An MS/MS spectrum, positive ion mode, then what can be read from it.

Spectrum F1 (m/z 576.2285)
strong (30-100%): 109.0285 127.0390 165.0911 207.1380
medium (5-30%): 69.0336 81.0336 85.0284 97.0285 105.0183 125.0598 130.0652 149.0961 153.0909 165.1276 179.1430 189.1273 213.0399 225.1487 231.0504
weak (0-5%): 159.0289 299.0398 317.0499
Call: Likely formula C25H34O14 ([M+NH4]+, ion C25H38NO14+). (p = 0.99). RT 407 s.
Fragment ions: 317.0499 C12H13O10+; 299.0398 C12H11O9+; 231.0504 C9H11O7+; 225.1487 C13H21O3+; 213.0399 C9H9O6+; 207.1380 C13H19O2+; 189.1273 C13H17O+; 179.1430 C12H19O+; 165.1276 C11H17O+; 165.0911 C10H13O2+; 159.0289 C6H7O5+; 153.0909 C9H13O2+; 149.0961 C10H13O+; 127.0390 C6H7O3+; 125.0598 C7H9O2+; 109.0285 C6H5O2+; 105.0183 C3H5O4+; 97.0285 C5H5O2+; 85.0284 C4H5O2+; 81.0336 C5H5O+; 69.0336 C4H5O+

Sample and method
Species: Arabidopsis thaliana
Acquired on: Q Exactive
Genotype: tt4-2 mutant expressing kava SPS1
Dataset: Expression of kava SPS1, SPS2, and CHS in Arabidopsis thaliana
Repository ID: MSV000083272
